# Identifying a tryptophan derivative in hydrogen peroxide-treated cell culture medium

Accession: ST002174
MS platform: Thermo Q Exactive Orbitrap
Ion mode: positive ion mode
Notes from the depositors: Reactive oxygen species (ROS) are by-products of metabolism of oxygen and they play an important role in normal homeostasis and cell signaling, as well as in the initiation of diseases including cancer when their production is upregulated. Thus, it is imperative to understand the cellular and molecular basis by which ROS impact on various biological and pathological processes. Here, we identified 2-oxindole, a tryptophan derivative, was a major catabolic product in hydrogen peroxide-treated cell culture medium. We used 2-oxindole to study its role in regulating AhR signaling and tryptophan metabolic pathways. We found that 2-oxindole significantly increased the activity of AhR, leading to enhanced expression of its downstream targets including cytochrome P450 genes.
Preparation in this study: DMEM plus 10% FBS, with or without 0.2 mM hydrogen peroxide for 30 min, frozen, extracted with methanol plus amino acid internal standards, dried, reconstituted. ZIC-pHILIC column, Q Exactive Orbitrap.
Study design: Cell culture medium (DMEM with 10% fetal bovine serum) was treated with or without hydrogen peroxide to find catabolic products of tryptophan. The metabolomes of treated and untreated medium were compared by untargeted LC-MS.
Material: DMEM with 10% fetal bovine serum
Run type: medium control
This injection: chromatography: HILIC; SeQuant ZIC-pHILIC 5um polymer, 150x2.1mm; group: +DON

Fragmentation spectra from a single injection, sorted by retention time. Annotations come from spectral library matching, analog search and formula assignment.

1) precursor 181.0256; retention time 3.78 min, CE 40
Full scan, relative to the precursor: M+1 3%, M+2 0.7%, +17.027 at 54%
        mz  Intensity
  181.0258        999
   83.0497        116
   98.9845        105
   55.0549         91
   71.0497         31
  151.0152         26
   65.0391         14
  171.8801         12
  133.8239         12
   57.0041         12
Composition C5H10O5P+; not identified further.
Peak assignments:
  55.0549 C4H7+
  65.0391 C5H5+
  71.0497 C4H7O+
  83.0497 C5H7O+ (loss of H3PO4)
  98.9845 H4O4P+ (loss of C5H6O)
  151.0152 C4H8O4P+ (loss of CH2O)
  181.0258 C5H10O5P+ precursor
Ranked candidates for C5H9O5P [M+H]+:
  O=P12OCC(CO)(CO1)CO2, p=0.31
  O=P1(O)OCC2(COC2)CO1 (in silico), p=0.06
  other, p=0.63

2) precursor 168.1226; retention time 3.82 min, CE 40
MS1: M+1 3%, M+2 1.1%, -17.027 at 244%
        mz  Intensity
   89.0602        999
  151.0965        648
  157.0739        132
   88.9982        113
Composition C6H18NO4+; not identified further.
Peak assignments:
  89.0602 C4H9O2+ (loss of C2H9NO2)
  151.0965 C6H15O4+ (loss of NH3)
Ranked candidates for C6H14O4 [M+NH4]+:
  Triethylene glycol, OCCOCCOCCO, p=0.39
  other, p=0.61

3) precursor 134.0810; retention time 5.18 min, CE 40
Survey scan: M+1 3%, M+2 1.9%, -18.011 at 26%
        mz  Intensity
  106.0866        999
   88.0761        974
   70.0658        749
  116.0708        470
[M+H]+ of C5H11NO3: N,N-Bis(2-hydroxyethyl)formamide, O=CN(CCO)CCO, or an isomer much like it. Class: Carboxylic acids and derivatives.
Peak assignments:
  70.0658 C4H8N+ (loss of CH2O2 + H2O)
  88.0761 C4H10NO+ (loss of CH2O2)
  106.0866 C4H12NO2+ (loss of CO)
  116.0708 C5H10NO2+ (loss of H2O)
Ranked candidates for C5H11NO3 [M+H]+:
  N,N-Bis(2-hydroxyethyl)formamide, O=CN(CCO)CCO, p=0.30
  other, p=0.70

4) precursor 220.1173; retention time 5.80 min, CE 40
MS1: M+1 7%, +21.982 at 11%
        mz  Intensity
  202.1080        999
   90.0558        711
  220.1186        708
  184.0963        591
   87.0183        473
Composition C9H18NO5+; not identified further.
Peak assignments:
  90.0558 C3H8NO2+
  202.1080 C9H16NO4+ (loss of H2O)
  220.1186 C9H18NO5+ precursor
Ranked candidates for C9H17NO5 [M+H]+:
  pantothenic acid, CC(C)(CO)C(O)C(=O)NCCC(=O)O, p=0.21
  other, p=0.79

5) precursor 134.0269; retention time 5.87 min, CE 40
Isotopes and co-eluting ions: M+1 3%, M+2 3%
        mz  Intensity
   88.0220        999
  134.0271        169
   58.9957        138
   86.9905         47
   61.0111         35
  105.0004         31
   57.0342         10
C4H7NO2S, seen as [M+H]+. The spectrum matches Thiazolidine-4-carboxylic acid, O=C(O)C1CSCN1 (MSI level 2). Belongs to Carboxylic acids and derivatives.
Peak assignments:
  58.9957 C2H3S+ (loss of C2H5NO2)
  61.0111 C2H5S+ (loss of C2H3NO2)
  86.9905 C3H3OS+ (loss of CH5NO)
  88.0220 C3H6NS+ (loss of CH2O2)
  105.0004 C3H5O2S+ (loss of CH3N)
  134.0271 C4H8NO2S+ precursor

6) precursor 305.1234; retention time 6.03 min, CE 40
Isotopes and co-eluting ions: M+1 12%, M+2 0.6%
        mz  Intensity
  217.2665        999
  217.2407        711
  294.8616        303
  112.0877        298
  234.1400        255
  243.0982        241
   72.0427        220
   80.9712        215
Unknown.

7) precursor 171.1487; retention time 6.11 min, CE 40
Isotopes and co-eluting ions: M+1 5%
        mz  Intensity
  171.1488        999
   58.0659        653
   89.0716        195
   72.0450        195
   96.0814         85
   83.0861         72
C9H19N2O+; most likely C9H18N2O as [M+H]+. No structure assigned.
Peak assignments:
  58.0659 C3H8N+
  72.0450 C3H6NO+ (loss of C6H13N)
  83.0861 C6H11+ (loss of C3H8N2O)
  89.0716 C3H9N2O+ (loss of C6H10)
  96.0814 C6H10N+ (loss of C3H9NO)
  171.1488 C9H19N2O+ precursor

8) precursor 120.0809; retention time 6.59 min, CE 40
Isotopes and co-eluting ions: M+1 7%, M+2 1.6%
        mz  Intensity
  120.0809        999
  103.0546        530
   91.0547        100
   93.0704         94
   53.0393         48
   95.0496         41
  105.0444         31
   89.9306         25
Composition C8H10N+; not identified further.
Peak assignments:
  53.0393 C4H5+ (loss of C4H5N)
  91.0547 C7H7+ (loss of CH3N)
  93.0704 C7H9+ (loss of HCN)
  103.0546 C8H7+ (loss of NH3)
  120.0809 C8H10N+ precursor

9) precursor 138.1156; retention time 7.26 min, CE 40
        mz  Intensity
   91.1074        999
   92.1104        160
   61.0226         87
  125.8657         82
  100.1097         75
Unassigned.

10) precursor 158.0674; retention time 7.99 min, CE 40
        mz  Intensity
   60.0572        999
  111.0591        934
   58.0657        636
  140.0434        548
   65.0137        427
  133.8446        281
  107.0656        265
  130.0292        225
No confident match or formula.

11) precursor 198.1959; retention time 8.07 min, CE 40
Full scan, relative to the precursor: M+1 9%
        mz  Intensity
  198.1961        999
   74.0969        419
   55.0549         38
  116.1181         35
Composition C11H24N3+; not identified further.
Peak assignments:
  55.0549 C4H7+
  74.0969 C4H12N+
  116.1181 C5H14N3+ (loss of C6H10)
  198.1961 C11H24N3+ precursor
Ranked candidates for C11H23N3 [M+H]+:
  2-cyclohexyl-1,1-diethylguanidine, CCN(CC)C(N)=NC1CCCCC1, p=0.22
  1-butan-2-yl-5,5-diethyl-4H-imidazol-2-amine, CCC(C)N1C(N)=NCC1(CC)CC, p=0.15
  2-cyclohexyl-1-methyl-1-propan-2-ylguanidine, CC(C)N(C)C(N)=NC1CCCCC1, p=0.09
  other, p=0.54

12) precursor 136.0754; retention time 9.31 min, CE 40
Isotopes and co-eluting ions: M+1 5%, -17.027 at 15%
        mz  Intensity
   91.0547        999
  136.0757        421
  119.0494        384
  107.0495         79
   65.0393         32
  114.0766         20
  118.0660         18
Composition C8H10NO+; not identified further.
Peak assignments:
  91.0547 C7H7+ (loss of CH3NO)
  107.0495 C7H7O+ (loss of CH3N)
  119.0494 C8H7O+ (loss of NH3)
  136.0757 C8H10NO+ precursor
